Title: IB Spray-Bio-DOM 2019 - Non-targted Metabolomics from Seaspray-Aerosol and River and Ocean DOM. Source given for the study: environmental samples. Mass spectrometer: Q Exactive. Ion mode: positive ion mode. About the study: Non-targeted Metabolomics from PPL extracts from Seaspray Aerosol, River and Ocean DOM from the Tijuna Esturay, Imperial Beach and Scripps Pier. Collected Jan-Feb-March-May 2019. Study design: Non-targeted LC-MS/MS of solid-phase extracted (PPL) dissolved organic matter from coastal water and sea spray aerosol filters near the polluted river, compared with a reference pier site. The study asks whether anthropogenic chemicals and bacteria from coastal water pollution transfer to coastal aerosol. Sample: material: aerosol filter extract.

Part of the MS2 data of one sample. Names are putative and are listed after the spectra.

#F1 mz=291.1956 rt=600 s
ion at 81.0701, 0.179 <C6H9+>
ion at 93.0700, 0.100 <C7H9+>
ion at 95.0856, 0.251 <C7H11+>
ion at 105.0699, 0.102 <C8H9+>
ion at 107.0856, 0.161 <C8H11+>
ion at 109.0649, 0.066 <C7H9O+>
ion at 109.1013, 0.149 <C8H13+>
ion at 119.0856, 0.111 <C9H11+>
ion at 121.1013, 0.125
ion at 123.1169, 0.080 <C9H15+>
ion at 131.0857, 0.069 <C10H11+>
ion at 133.1013, 0.097
ion at 135.0805, 0.063
ion at 135.1169, 0.089 <C10H15+>
ion at 137.0599, 0.110
ion at 145.1013, 0.103 <C11H13+>
ion at 147.1169, 0.101 <C11H15+>
ion at 151.0755, 0.197 <C9H11O2+>
ion at 159.1170, 0.075 <C12H15+>
ion at 161.1326, 0.062 <C12H17+>
ion at 171.1167, 0.077 <C13H15+>
ion at 191.1432, 0.093
ion at 227.1796, 0.124 <C17H23+ loss of CH2O2 + H2O>
ion at 231.1382, 0.450
ion at 245.1904, 0.174 <C17H25O+ loss of CH2O2>
ion at 273.1859, 0.279 <C18H25O2+ loss of H2O>
ion at 273.2217, 0.075
ion at 291.1949, 1.000 <C18H27O3+ precursor>
#F2 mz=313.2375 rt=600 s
ion at 79.0544, 0.096 <C6H7+>
ion at 81.0701, 0.290 <C6H9+>
ion at 83.0857, 0.097 <C6H11+>
ion at 85.0649, 0.085 <C5H9O+>
ion at 91.0542, 0.074 <C7H7+>
ion at 93.0700, 0.164 <C7H9+>
ion at 95.0492, 0.074 <C6H7O+>
ion at 95.0856, 0.358 <C7H11+>
ion at 97.0649, 0.090 <C6H9O+>
ion at 99.0805, 0.116 <C6H11O+>
ion at 107.0856, 0.160 <C8H11+>
ion at 109.1012, 0.223 <C8H13+>
ion at 113.0961, 0.070 <C7H13O+>
ion at 119.0856, 0.111 <C9H11+>
ion at 121.1012, 0.167
ion at 123.1169, 0.122 <C9H15+>
ion at 133.1012, 0.119
ion at 135.1168, 0.145 <C10H15+>
ion at 137.0962, 0.093 <C9H13O+>
ion at 141.1274, 0.148
ion at 147.1168, 0.083 <C11H15+>
ion at 149.1326, 0.077 <C11H17+>
ion at 151.1118, 0.118 <C10H15O+>
ion at 161.1327, 0.074 <C12H17+>
ion at 268.2638, 0.116
ion at 277.2164, 0.660 <C18H29O2+ loss of 2 H2O>
ion at 295.2271, 1.000 <C18H31O3+ loss of H2O>
ion at 313.2350, 0.090 <C18H33O4+ precursor>
#F3 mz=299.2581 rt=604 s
ion at 79.0544, 0.222 <C6H7+>
ion at 81.0701, 0.850 <C6H9+>
ion at 83.0857, 0.482 <C6H11+>
ion at 85.0649, 0.213 <C5H9O+>
ion at 93.0700, 0.297 <C7H9+>
ion at 95.0856, 1.000 <C7H11+>
ion at 97.1013, 0.411 <C7H13+>
ion at 105.0700, 0.199 <C8H9+>
ion at 107.0856, 0.346 <C8H11+>
ion at 109.1013, 0.689 <C8H13+>
ion at 111.1168, 0.181 <C8H15+>
ion at 119.0856, 0.261 <C9H11+>
ion at 121.1013, 0.341
ion at 123.0806, 0.184
ion at 123.1169, 0.381 <C9H15+>
ion at 133.1012, 0.338
ion at 135.1169, 0.236 <C10H15+>
ion at 137.1326, 0.194 <C10H17+>
ion at 141.1275, 0.218 <C9H17O+>
ion at 147.1170, 0.284 <C11H15+>
ion at 161.1327, 0.273 <C12H17+>
ion at 211.1485, 0.241
ion at 229.1228, 0.197
ion at 235.2060, 0.239 <C16H27O+ loss of C2H8O2>
ion at 253.1585, 0.190
ion at 253.1953, 0.579
ion at 263.2012, 0.388
ion at 281.2121, 0.216
#F4 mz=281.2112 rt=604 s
ion at 81.0700, 0.793 <C6H9+>
ion at 83.0857, 0.392 <C6H11+>
ion at 85.0649, 0.230 <C5H9O+>
ion at 93.0699, 0.418 <C7H9+>
ion at 95.0856, 1.000 <C7H11+>
ion at 97.0648, 0.218 <C6H9O+>
ion at 97.1012, 0.358 <C7H13+>
ion at 99.0441, 0.208 <C5H7O2+>
ion at 105.0699, 0.282 <C8H9+>
ion at 107.0856, 0.513 <C8H11+>
ion at 109.0648, 0.250 <C7H9O+>
ion at 109.1012, 0.802 <C8H13+>
ion at 111.0805, 0.210 <C7H11O+>
ion at 119.0856, 0.354 <C9H11+>
ion at 121.1012, 0.529
ion at 123.0805, 0.272
ion at 123.1168, 0.438 <C9H15+>
ion at 133.1012, 0.427
ion at 135.1168, 0.389 <C10H15+>
ion at 137.0961, 0.229 <C9H13O+>
ion at 147.1169, 0.322 <C11H15+>
ion at 149.1324, 0.251 <C11H17+>
ion at 161.1326, 0.373 <C12H17+>
ion at 217.1952, 0.274 <C16H25+ loss of CH2O2 + H2O>
ion at 235.2059, 0.276 <C16H27O+ loss of CH2O2>
ion at 245.1902, 0.268 <C17H25O+ loss of 2 H2O>
ion at 263.2009, 0.852 <C17H27O2+ loss of H2O>
ion at 281.2113, 0.543 <C17H29O3+ precursor>
#F5 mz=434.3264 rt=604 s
ion at 81.0701, 0.060 <C6H9+>
ion at 93.0699, 0.063 <C7H9+>
ion at 95.0856, 0.064 <C7H11+>
ion at 98.9842, 0.087
ion at 107.0857, 0.036
ion at 109.1013, 0.055 <C8H13+>
ion at 112.1122, 1.000 <C7H14N+>
ion at 121.1013, 0.039
ion at 135.1170, 0.031
ion at 177.1277, 0.038
ion at 398.3092, 0.049
ion at 416.3175, 0.251
ion at 434.3289, 0.657 <C26H44NO4+ precursor>

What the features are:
F1 (291.1956): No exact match. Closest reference: 12,15-dihydroxy-7-methyl-8-oxabicyclo[11.3.0]hexadeca-2,10-dien-9-one, CC1CCCC=CC2CC(O)CC2C(O)C=CC(=O)O1 ([M+H-H2O]+ 263.1642), shifted by +28.0313 (+C2H4). Ion formula C18H27O3+. The link is tentative.
F2 (313.2375): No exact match. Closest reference: FA 18:2;O3 ([M+H-H2O]+ 311.2217), shifted by +2.0157 (+H2). Ion formula C18H33O4+. Reads as two more hydrogens (a reduced form). The link is tentative.
F3 (299.2581): C18H35O3+; most likely C18H34O3 as [M+H]+. No structure assigned.
Ranked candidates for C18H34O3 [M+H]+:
  FA 18:1+1O, CCCCCCCCC1OC1CCCCCCCC(=O)O (9%)
  9-Oxooctadecanoic acid, CCCCCCCCCC(=O)CCCCCCCC(=O)O (4%)
  other (87%)
F4 (281.2112): The ion is C17H29O3+.
F5 (434.3264): The ion is C26H44NO4+. Likely class: Steroids and steroid derivatives.
